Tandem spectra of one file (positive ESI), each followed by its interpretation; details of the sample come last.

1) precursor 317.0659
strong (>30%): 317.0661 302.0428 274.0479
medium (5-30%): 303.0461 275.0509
Composition C16H13O7+; not identified further. (p = 1.00). tR 277 s.

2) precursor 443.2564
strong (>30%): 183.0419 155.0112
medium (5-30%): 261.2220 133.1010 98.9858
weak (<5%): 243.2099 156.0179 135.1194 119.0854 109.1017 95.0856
Composition C23H40O6P+; not identified further. This ion alone may not settle the call. (p = 0.97). tR 426 s.

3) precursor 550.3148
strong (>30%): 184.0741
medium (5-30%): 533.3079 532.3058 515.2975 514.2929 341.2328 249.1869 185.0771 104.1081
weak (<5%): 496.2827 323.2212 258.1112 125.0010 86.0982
Main product ions: 532.3058 C26H47NO8P+, 514.2929 C26H45NO7P+, 341.2328 C19H33O5+, 249.1869 C16H25O2+, 184.0741 C5H15NO4P+, 104.1081 C5H14NO+. Composition C26H49NO9P+; not identified further. Likely class: Glycerophospholipids. (p = 0.95). tR 286 s.

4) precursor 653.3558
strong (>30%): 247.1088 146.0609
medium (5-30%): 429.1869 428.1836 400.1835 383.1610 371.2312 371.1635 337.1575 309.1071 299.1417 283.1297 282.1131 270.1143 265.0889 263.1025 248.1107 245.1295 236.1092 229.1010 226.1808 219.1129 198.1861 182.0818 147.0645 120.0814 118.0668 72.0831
Unassigned. tR 369 s.

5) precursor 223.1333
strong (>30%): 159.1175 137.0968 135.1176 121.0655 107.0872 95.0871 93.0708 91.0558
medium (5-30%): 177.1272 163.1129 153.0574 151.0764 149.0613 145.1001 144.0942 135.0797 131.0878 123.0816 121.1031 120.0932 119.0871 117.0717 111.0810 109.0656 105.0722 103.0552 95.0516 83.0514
Fragments: 137.0968 C9H13O+, 135.1176 C10H15+, 121.0655 C8H9O+, 93.0708 C7H9+. Ion C13H19O3+, likely [M+H]+ of C13H18O3; structure open. (p = 0.93). tR 273 s.

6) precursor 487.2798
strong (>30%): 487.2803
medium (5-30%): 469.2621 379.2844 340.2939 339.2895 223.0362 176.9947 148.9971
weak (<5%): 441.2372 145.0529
Ion C23H45NaO7P+, likely [M+Na]+ of C23H45O7P; structure open. Likely class: Glycerophospholipids. (p = 0.93). tR 483 s.
Candidates for C23H45O7P [M+Na]+, with the chance of each: CCCCCCCCC=CCCCCCCCC(=O)OCC(O)COP(=O)(O)OCC (45%) | CCCCCCCCC=CCCCCCCCC(=O)OCC(O)COP(=O)(OC)OC (25%) | something else (30%)

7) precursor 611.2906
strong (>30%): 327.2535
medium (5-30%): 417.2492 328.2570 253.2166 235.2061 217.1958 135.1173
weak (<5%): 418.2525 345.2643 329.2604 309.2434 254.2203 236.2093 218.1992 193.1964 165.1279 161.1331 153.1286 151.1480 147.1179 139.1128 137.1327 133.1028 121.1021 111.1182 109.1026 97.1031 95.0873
Best formula C33H35FN8O3 as [M+H]+; not identified further. tR 276 s.

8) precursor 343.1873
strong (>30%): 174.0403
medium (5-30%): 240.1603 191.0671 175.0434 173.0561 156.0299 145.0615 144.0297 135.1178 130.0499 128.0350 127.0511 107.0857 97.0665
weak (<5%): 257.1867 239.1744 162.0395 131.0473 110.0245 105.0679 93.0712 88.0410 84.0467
Ion C16H27N2O6+, likely [M+H]+ of C16H26N2O6; structure open. (p = 0.73). tR 302 s.

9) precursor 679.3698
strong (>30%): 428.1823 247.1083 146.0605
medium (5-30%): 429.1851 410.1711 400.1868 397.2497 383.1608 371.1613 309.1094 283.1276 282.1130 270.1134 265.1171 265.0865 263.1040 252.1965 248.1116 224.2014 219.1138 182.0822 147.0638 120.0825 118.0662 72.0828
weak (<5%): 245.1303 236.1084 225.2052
No confident match or formula. tR 390 s.

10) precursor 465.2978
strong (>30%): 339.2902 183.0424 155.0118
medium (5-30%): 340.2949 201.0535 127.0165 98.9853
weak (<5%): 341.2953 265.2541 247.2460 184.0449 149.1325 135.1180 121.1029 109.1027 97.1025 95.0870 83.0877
Ion C23H46O7P+, likely [M+H]+ of C23H45O7P; structure open. Likely class: Glycerophospholipids. (p = 0.97). tR 482 s.
Candidates for C23H45O7P [M+H]+, with the chance of each: CCCCCCCCC=CCCCCCCCC(=O)OCC(O)COP(=O)(O)OCC (48%) | CCCCCCCCC=CCCCCCCCC(=O)OCC(O)COP(=O)(OC)OC (19%) | something else (33%)

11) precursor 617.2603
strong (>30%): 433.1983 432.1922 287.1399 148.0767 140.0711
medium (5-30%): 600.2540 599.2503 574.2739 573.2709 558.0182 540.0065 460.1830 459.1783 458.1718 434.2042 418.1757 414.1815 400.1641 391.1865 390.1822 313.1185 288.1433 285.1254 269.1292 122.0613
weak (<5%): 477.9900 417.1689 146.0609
Ion C33H37N4O8+, likely [M+H]+ of C33H36N4O8; structure open. Likely class: Tetrapyrroles and derivatives. (p = 0.94). tR 294 s.

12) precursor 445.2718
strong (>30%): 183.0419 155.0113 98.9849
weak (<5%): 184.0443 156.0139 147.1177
Composition C23H42O6P+; not identified further. This ion alone may not settle the call. (p = 0.91). tR 450 s.

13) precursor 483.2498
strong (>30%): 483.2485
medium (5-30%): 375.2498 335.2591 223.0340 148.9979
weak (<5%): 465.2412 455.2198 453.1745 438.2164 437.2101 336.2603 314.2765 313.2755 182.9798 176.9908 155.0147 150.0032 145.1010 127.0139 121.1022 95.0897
Ion C23H41NaO7P+, likely [M+Na]+ of C23H41O7P; structure open. Likely class: Glycerophospholipids. (p = 0.93). tR 427 s.
Candidates for C23H41O7P [M+Na]+, with the chance of each: CCC=CCC=CCC=CCCCCCCCC(=O)OCC(O)COP(=O)(O)OCC (49%) | something else (51%)

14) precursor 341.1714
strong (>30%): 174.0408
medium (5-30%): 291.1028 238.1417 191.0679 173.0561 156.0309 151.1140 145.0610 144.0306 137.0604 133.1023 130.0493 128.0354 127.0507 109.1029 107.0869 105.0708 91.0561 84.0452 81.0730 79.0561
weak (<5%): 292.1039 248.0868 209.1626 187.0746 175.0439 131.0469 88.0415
Composition C16H25N2O6+; not identified further. Likely class: Carboxylic acids and derivatives. (p = 0.97). tR 281 s.

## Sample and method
Source given for the study: food metagenome
MS platform: maXis
Material: Mung_beans_NS_as_to_fat_added_in_cooking
Extract: ethanol-water (19:1)
Method: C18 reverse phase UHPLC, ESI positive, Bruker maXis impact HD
Food category: food_source_plant
Setting: solid material, frozen
Dataset: GFOP - Food - Beverage - Data set 1
MassIVE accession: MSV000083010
